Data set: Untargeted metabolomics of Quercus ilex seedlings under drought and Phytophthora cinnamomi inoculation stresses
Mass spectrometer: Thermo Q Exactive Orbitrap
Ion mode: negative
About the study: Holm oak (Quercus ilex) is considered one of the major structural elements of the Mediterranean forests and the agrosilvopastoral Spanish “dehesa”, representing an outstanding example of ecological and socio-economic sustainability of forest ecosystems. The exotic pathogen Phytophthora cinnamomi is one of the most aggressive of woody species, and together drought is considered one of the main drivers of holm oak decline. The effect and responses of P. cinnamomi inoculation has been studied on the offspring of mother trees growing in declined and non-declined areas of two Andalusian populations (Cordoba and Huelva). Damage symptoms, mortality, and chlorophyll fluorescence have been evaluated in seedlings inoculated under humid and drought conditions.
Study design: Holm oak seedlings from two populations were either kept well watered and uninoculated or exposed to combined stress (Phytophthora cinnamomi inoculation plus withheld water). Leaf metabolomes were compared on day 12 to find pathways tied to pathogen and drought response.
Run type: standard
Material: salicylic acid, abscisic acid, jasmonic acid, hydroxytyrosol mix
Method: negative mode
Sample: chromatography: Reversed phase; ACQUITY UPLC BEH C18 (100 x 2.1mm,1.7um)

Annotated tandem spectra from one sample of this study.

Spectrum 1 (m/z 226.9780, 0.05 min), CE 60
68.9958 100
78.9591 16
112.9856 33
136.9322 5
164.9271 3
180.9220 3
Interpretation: The ion is C4HF6O4-. Likely class: Carboxylic acids and derivatives. (p = 0.98).
Peak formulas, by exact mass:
m/z 112.9856 C2F3O2- loss of C2HF3O2
m/z 68.9958 CF3- loss of C3HF3O4

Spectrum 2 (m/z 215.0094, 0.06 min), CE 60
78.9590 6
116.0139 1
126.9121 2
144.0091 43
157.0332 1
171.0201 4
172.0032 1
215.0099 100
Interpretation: Ion C10H3N2O4-, likely [M-H]- of C10H4N2O4; structure open. (p = 0.99).
Ranked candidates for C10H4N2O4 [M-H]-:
pyrrolo[3,4-f]isoindole-1,3,5,7-tetrone, O=c1[nH]c(=O)c2cc3c(=O)[nH]c(=O)c3cc12 (49%)
pyrrolo[3,4-e]isoindole-1,3,6,8-tetrone, O=c1[nH]c(=O)c2c1ccc1c(=O)[nH]c(=O)c12 (11%)
3,5-diiminofuro[3,4-f][2]benzofuran-1,7-dione, N=c1oc(=O)c2cc3c(=O)oc(=N)c3cc12 (4%)
not listed (36%)

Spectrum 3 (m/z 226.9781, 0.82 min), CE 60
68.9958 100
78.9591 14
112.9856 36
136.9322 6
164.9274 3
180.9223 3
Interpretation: The ion is C4HF6O4-. Likely class: Carboxylic acids and derivatives. (p = 0.98).
Peak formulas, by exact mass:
m/z 112.9856 C2F3O2- loss of C2HF3O2
m/z 68.9958 CF3- loss of C3HF3O4

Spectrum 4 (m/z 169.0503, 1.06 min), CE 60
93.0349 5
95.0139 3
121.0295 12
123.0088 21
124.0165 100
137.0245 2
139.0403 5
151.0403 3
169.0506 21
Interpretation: Ion C8H9O4-, likely [M-H]- of C8H10O4; structure open. (p = 0.97).
Peak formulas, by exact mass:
m/z 169.0506 C8H9O4- (precursor)
m/z 139.0403 C7H7O3- loss of CH2O
m/z 124.0165 C6H4O3-•
m/z 121.0295 C7H5O2- loss of CH4O2
m/z 93.0349 C6H5O- loss of C2H4O3

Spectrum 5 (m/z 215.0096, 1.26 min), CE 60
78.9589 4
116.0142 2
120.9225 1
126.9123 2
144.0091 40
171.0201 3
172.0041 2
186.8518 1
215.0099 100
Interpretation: Ion C10H3N2O4-, likely [M-H]- of C10H4N2O4; structure open. (p = 0.99).
Ranked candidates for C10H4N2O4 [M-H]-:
pyrrolo[3,4-f]isoindole-1,3,5,7-tetrone, O=c1[nH]c(=O)c2cc3c(=O)[nH]c(=O)c3cc12 (49%)
pyrrolo[3,4-e]isoindole-1,3,6,8-tetrone, O=c1[nH]c(=O)c2c1ccc1c(=O)[nH]c(=O)c12 (11%)
3,5-diiminofuro[3,4-f][2]benzofuran-1,7-dione, N=c1oc(=O)c2cc3c(=O)oc(=N)c3cc12 (4%)
not listed (36%)

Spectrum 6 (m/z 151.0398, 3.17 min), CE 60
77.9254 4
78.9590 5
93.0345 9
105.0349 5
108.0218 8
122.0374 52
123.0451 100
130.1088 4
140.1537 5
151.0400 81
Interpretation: Ion C8H7O3-, likely [M-H]- of C8H8O3; structure open. (p = 0.99).
Peak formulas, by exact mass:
m/z 151.0400 C8H7O3- (precursor)
m/z 123.0451 C7H7O2- loss of CO
m/z 122.0374 C7H6O2-•
m/z 105.0349 C7H5O- loss of CH2O2
m/z 93.0345 C6H5O- loss of C2H2O2
Ranked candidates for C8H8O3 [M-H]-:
3,4-Dihydroxyphenylacetaldehyde, O=CCc1ccc(O)c(O)c1 (51%)
2,5-dihydroxy-4-methylbenzaldehyde, Cc1cc(O)c(C=O)cc1O (3%)
not listed (46%)

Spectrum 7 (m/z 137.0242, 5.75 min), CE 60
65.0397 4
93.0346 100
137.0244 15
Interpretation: Ion C7H5O3-, likely [M-H]- of C7H6O3; structure open. (p = 0.91).
Peak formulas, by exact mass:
m/z 137.0244 C7H5O3- (precursor)
m/z 93.0346 C6H5O- loss of CO2
Ranked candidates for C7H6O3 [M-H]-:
Salicylic acid, O=C(O)c1ccccc1O (40%)
4-Hydroxybenzoic acid, O=C(O)c1ccc(O)cc1 (13%)
5-oxocyclohexa-1,3-diene-1-carboxylic acid, O=C1C=CC=C(C(=O)O)C1 (4%)
not listed (43%)

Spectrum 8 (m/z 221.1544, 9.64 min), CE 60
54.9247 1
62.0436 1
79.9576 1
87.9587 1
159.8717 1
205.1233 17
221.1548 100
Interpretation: Ion C14H21O2-, likely [M-H]- of C14H22O2; structure open. (p = 0.98).
Peak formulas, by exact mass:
m/z 221.1548 C14H21O2- (precursor)
m/z 205.1233 C13H17O2- loss of CH4
Ranked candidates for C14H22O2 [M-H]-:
2,5-Di-tert-butylhydroquinone, CC(C)(C)c1cc(O)c(C(C)(C)C)cc1O (49%)
2,6-Di-tert-butylhydroquinone, CC(C)(C)c1cc(O)cc(C(C)(C)C)c1O (18%)
not listed (33%)

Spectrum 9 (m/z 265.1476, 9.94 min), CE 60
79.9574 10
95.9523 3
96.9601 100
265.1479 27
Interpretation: [M-H]- of C12H26O4S: Dodecyl sulfate, CCCCCCCCCCCCOS(=O)(=O)O, or an isomer much like it. Likely class: Organic sulfuric acids and derivatives. (p = 0.91).
Peak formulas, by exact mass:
m/z 265.1479 C12H25O4S- (precursor)
m/z 96.9601 HO4S- loss of C12H24
Ranked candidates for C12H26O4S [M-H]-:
Dodecyl sulfate, CCCCCCCCCCCCOS(=O)(=O)O (91%)
not listed (9%)

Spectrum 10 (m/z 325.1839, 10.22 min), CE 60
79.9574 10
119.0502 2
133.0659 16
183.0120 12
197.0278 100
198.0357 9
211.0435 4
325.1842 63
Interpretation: The ion is C18H29O3S-. Likely class: Benzene and substituted derivatives. (p = 1.00).
Peak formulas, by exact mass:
m/z 325.1842 C18H29O3S- (precursor)
m/z 211.0435 C10H11O3S- loss of C8H18
m/z 197.0278 C9H9O3S- loss of C9H20
m/z 183.0120 C8H7O3S- loss of C10H22
m/z 133.0659 C9H9O- loss of C9H20O2S

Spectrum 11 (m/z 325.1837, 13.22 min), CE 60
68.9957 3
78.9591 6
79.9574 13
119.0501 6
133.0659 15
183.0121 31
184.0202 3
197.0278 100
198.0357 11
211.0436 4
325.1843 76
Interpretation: Ion C18H29O3S-, likely [M-H]- of C18H30O3S; structure open. Likely class: Benzene and substituted derivatives. (p = 0.99).
Peak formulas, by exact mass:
m/z 325.1843 C18H29O3S- (precursor)
m/z 211.0436 C10H11O3S- loss of C8H18
m/z 198.0357 C9H10O3S-•
m/z 197.0278 C9H9O3S- loss of C9H20
m/z 183.0121 C8H7O3S- loss of C10H22
m/z 133.0659 C9H9O- loss of C9H20O2S
m/z 119.0501 C8H7O-
Ranked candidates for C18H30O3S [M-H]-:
4-dodecan-3-ylbenzenesulfonic acid, CCCCCCCCCC(CC)c1ccc(S(=O)(=O)O)cc1 (13%)
not listed (87%)
